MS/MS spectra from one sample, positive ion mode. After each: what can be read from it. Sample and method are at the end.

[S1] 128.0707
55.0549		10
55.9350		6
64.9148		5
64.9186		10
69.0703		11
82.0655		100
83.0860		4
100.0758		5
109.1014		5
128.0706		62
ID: Ion formula C6H10NO2+; adduct and structure open. Confidence 0.99. It comes off at 87 s.
Candidates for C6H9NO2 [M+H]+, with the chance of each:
- 2,3,4,5-tetrahydropyridine-2-carboxylic acid, O=C(O)C1CCCC=N1 (0.14)
- 4-methyl-2,3-dihydro-1H-pyrrole-2-carboxylic acid, CC1=CNC(C(=O)O)C1 (0.13)
- none of these (0.73)

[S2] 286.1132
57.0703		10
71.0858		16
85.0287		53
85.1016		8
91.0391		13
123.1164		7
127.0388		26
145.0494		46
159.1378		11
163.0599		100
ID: Fragment formulas: 163.0599 C6H11O5+, 145.0494 C6H9O4+, 127.0388 C6H7O3+, 91.0391 C3H7O3+, 85.0287 C4H5O2+, 71.0858 C5H11+. Likely formula C9H16O9 ([M+NH4]+, ion C9H20NO9+). Confidence 0.94. It comes off at 91 s.

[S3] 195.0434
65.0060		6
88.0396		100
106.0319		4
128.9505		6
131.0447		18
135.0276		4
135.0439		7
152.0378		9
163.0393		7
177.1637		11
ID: Likely formula C5H10N2O4S ([M+H]+, ion C5H11N2O4S+). Confidence 0.98. It comes off at 97 s.
Candidates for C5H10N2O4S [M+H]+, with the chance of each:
- C[S+]([O-])CC(NC(N)=O)C(=O)O (in silico) (0.23)
- none of these (0.77)

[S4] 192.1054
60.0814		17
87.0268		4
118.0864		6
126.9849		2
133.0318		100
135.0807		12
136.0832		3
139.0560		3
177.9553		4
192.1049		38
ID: Ion formula C8H18NO2S+; adduct and structure open. Confidence 0.97. It comes off at 98 s.
Candidates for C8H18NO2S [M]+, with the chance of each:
- [(1S)-1-carboxy-3-methylsulfanylpropyl]-trimethylazanium, CSCCC(C(=O)O)[N+](C)(C)C (0.48)
- none of these (0.52)

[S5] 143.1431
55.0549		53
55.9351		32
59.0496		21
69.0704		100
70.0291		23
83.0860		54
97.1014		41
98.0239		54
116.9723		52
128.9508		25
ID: Likely formula C9H18O ([M+H]+, ion C9H19O+). Confidence 0.94. It comes off at 100 s.

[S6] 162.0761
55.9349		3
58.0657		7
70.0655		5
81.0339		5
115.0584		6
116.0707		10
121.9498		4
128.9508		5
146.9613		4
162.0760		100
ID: Ion formula C6H12NO4+; adduct and structure open. Confidence 0.95. It comes off at 105 s.

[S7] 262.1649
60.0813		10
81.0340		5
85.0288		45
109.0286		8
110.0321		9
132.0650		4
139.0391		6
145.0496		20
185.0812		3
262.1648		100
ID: Level 3: CAR 5:0;O | C12H23NO5 | [M+H]+. It comes off at 106 s.

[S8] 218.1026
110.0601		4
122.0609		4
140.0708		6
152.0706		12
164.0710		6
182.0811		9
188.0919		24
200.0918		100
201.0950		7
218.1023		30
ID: Likely formula C9H15NO5 ([M+H]+, ion C9H16NO5+). Confidence 0.72. It comes off at 111 s.
Candidates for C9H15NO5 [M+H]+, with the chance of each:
- COC1=C(NCO)CC(O)(CO)CC1=O (in silico) (0.20)
- O=C1CCC2(CO)C(O)C(O)C(O)CN12 (0.05)
- none of these (0.75)

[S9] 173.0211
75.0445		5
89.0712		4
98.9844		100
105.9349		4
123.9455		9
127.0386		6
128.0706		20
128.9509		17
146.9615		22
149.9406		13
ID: Fragment formulas: 98.9844 H4O4P+, 75.0445 C3H7O2+. Likely formula C3H9O6P ([M+H]+, ion C3H10O6P+). Confidence 0.96. It comes off at 111 s.
Candidates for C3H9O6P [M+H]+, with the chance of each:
- Glycerol 3-phosphate, O=P(O)(O)OCC(O)CO (0.35)
- Glycerol 2-phosphate, O=P(O)(O)OC(CO)CO (0.17)
- 1,2-dihydroxypropyl dihydrogen phosphate, CC(O)C(O)OP(=O)(O)O (0.04)
- 1,1-dihydroxypropan-2-yl dihydrogen phosphate, CC(OP(=O)(O)O)C(O)O (0.04)
- none of these (0.40)

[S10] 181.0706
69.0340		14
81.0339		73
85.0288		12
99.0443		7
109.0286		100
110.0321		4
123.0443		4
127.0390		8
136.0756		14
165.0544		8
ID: Level 3: C6H12O6 | [M+H]+ | myo-Inositol or isomer | OC1C(O)C(O)C(O)C(O)C1O. It comes off at 113 s.

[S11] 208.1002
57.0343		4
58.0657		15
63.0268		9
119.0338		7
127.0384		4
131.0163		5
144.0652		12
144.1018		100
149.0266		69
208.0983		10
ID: Fragments: 149.0266 C5H9O3S+, 144.1018 C7H14NO2+. Best ion formula, uncertain: C8H18NO3S+. Confidence 0.75. It comes off at 115 s.
Candidates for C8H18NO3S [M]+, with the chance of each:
- CS(=O)CCC(C(=O)O)[N+](C)(C)C (in silico) (0.06)
- CSOC(CC(=O)O)C[N+](C)(C)C (in silico) (0.04)
- none of these (0.90)

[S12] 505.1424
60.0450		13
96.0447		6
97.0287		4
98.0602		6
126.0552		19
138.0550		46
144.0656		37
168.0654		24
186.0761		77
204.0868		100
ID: Main product ions: 204.0868 C8H14NO5+, 186.0761 C8H12NO4+. Ion formula C16H30N2O14P+; adduct and structure open. Class: Organooxygen compounds. Confidence 0.97. It comes off at 116 s.

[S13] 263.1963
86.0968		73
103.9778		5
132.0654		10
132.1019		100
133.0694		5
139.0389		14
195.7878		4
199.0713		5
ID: Ion formula C12H27N2O4+; adduct and structure open. Class: Carboxylic acids and derivatives. Confidence 1.00. It comes off at 125 s.

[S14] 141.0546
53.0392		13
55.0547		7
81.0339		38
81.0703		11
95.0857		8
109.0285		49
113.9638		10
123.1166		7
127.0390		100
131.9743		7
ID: Peaks explained: 127.0390 C6H7O3+, 109.0285 C6H5O2+, 81.0339 C5H5O+, 55.0547 C4H7+, 53.0392 C4H5+. Ion formula C7H9O3+; adduct and structure open. Confidence 1.00. It comes off at 132 s.
Candidates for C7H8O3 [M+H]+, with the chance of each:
- COCc1ccc(C=O)o1 (0.03)
- methyl 2-oxabicyclo[3.1.0]hex-3-ene-4-carboxylate, COC(=O)C1=COC2CC12 (0.03)
- methyl 2-methyl-3-oxocyclobutene-1-carboxylate, COC(=O)C1=C(C)C(=O)C1 (0.03)
- methyl 5-oxocyclopentene-1-carboxylate, COC(=O)C1=CCCC1=O (0.03)
- none of these (0.88)

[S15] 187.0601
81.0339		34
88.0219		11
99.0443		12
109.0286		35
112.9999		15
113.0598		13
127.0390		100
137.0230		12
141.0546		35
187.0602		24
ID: Peaks explained: 127.0390 C6H7O3+, 109.0286 C6H5O2+. Likely formula C8H10O5 ([M+H]+, ion C8H11O5+). Confidence 0.93. It comes off at 133 s.

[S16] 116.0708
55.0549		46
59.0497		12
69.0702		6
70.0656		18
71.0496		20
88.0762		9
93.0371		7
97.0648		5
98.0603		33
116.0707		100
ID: Likely formula C5H9NO2 ([M+H]+, ion C5H10NO2+). Confidence 0.92. It comes off at 134 s.
Candidates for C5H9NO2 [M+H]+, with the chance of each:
- 3-hydroxypiperidin-2-one, O=C1NCCCC1O (0.13)
- 1-hydroxy-3-methylpyrrolidin-2-one, CC1CCN(O)C1=O (0.03)
- none of these (0.84)

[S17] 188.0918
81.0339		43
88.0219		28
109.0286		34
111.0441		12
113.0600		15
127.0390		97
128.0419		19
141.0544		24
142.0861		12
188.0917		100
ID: Assigned ions: 127.0390 C6H7O3+, 109.0286 C6H5O2+, 81.0339 C5H5O+. Ion formula C8H14NO4+; adduct and structure open. May be an in-source fragment. Confidence 0.99. It comes off at 134 s.

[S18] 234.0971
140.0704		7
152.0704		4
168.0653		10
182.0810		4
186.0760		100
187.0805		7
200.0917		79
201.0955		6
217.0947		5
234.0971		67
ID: Likely formula C9H15NO6 ([M+H]+, ion C9H16NO6+). Confidence 0.76. It comes off at 136 s.

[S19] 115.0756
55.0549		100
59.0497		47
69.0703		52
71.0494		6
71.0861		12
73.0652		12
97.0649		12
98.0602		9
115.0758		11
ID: Fragments: 69.0703 C5H9+, 55.0549 C4H7+. Likely formula C6H10O2 ([M+H]+, ion C6H11O2+). Confidence 0.96. It comes off at 137 s.

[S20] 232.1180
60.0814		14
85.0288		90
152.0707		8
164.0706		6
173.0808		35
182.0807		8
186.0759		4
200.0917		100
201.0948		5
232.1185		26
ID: Ion formula C10H18NO5+; adduct and structure open. Confidence 0.98. It comes off at 138 s.

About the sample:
Organism: Pavona decussata
Mass spectrometer: ThermoTM Q-ExactiveTM mass spectrometer
Preparation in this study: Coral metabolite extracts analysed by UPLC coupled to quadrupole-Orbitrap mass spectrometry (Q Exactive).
Material: coral
Title: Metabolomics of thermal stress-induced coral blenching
